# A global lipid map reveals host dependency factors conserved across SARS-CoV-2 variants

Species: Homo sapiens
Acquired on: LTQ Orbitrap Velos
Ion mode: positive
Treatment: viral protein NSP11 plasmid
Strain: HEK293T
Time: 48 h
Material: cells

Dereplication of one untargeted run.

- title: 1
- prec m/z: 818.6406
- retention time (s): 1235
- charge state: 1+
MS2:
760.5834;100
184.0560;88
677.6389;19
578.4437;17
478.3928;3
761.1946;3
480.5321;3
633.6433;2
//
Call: No confident match or formula.

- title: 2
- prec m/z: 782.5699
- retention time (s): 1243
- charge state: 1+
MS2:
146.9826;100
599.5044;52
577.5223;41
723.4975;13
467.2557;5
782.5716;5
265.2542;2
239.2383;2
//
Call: [M+Na]+ of PC 34:1, C42H82NO8P. Estimated probability 0.97.
Peaks:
  146.9826 = C2H5NaO4P+
  467.2557 = C23H41NaO6P+
  577.5223 = C37H69O4+
  599.5044 = C37H68NaO4+
  723.4975 = C39H73NaO8P+ (C3H9N lost)
  782.5716 = C42H82NNaO8P+ (precursor)

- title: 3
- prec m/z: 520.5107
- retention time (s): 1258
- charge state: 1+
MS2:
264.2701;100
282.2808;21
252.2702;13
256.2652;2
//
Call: Fragments are those of a ceramide. Mass fits Cer 18:1;O2/16:0, C34H67NO3, as [M+H-H2O]+. Double-bond positions are not determined.
Peaks:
  252.2702 = C17H34N+
  264.2701 = C18H34N+
  282.2808 = C18H36NO+

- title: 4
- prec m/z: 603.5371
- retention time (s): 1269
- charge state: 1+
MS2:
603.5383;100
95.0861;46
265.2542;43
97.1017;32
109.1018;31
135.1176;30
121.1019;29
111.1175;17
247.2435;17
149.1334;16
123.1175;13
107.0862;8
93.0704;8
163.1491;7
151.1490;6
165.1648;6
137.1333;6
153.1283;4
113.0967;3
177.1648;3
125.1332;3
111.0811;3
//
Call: The ion is C39H71O4+. Likely class: Glycerolipids. Estimated probability 1.00.
Peaks:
  93.0704 = C7H9+
  95.0861 = C7H11+
  97.1017 = C7H13+
  107.0862 = C8H11+
  109.1018 = C8H13+
  111.0811 = C7H11O+
  111.1175 = C8H15+
  113.0967 = C7H13O+
  121.1019 = C9H13+
  123.1175 = C9H15+
  125.1332 = C9H17+
  135.1176 = C10H15+
  137.1333 = C10H17+
  149.1334 = C11H17+
  151.1490 = C11H19+
  153.1283 = C10H17O+
  163.1491 = C12H19+
  165.1648 = C12H21+
  177.1648 = C13H21+
  247.2435 = C18H31+
  265.2542 = C18H33O+
  603.5383 = C39H71O4+ (precursor)

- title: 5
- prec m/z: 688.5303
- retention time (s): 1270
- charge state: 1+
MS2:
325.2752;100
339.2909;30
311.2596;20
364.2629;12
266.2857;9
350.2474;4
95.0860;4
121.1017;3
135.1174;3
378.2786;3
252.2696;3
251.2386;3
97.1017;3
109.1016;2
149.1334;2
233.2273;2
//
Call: Ion C38H75NO7P+, likely [M+H]+ of C38H74NO7P; structure open. Likely class: Glycerophospholipids. Estimated probability 1.00.
Peaks:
  266.2857 = C18H36N+
  311.2596 = C19H35O3+
  325.2752 = C20H37O3+
  339.2909 = C21H39O3+
  350.2474 = C17H37NO4P+
  364.2629 = C18H39NO4P+

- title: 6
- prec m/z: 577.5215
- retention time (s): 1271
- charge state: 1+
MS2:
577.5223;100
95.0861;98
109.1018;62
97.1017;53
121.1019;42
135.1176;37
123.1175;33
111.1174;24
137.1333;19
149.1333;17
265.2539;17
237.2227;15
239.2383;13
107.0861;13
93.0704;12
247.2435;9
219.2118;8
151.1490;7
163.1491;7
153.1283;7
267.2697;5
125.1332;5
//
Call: The ion is C37H69O4+. Likely class: Glycerolipids. Estimated probability 1.00.
Peaks:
  93.0704 = C7H9+
  95.0861 = C7H11+
  97.1017 = C7H13+
  107.0861 = C8H11+
  109.1018 = C8H13+
  111.1174 = C8H15+
  121.1019 = C9H13+
  123.1175 = C9H15+
  125.1332 = C9H17+
  135.1176 = C10H15+
  137.1333 = C10H17+
  149.1333 = C11H17+
  151.1490 = C11H19+
  153.1283 = C10H17O+
  163.1491 = C12H19+
  219.2118 = C16H27+
  237.2227 = C16H29O+
  239.2383 = C16H31O+
  247.2435 = C18H31+
  265.2539 = C18H33O+
  267.2697 = C18H35O+
  577.5223 = C37H69O4+ (precursor)

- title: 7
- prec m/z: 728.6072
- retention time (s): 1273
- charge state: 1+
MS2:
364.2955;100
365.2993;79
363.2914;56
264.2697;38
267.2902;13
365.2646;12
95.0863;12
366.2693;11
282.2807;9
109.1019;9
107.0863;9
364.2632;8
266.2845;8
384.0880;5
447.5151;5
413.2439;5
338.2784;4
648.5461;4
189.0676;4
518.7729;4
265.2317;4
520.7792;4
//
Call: HexCer 18:1;O2/18:0, C42H81NO8, [M+H]+; hexosylceramide by its class-specific fragments.
Peaks:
  95.0863 = C7H11+
  107.0863 = C8H11+
  109.1019 = C8H13+
  264.2697 = C18H34N+
  282.2807 = C18H36NO+
  363.2914 = C23H39O3+
  648.5461 = C36H74NO8+ (C6H8 lost)

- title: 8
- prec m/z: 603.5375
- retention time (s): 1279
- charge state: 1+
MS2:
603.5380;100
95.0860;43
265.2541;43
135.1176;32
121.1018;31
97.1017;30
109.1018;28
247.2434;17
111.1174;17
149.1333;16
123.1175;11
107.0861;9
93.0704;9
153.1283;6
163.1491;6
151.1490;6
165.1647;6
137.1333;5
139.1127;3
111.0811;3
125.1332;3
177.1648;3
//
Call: The ion is C39H71O4+. Likely class: Glycerolipids. Estimated probability 1.00.
Peaks:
  93.0704 = C7H9+
  95.0860 = C7H11+
  97.1017 = C7H13+
  107.0861 = C8H11+
  109.1018 = C8H13+
  111.0811 = C7H11O+
  111.1174 = C8H15+
  121.1018 = C9H13+
  123.1175 = C9H15+
  125.1332 = C9H17+
  135.1176 = C10H15+
  137.1333 = C10H17+
  139.1127 = C9H15O+
  149.1333 = C11H17+
  151.1490 = C11H19+
  153.1283 = C10H17O+
  163.1491 = C12H19+
  165.1647 = C12H21+
  177.1648 = C13H21+
  247.2434 = C18H31+
  265.2541 = C18H33O+
  603.5380 = C39H71O4+ (precursor)
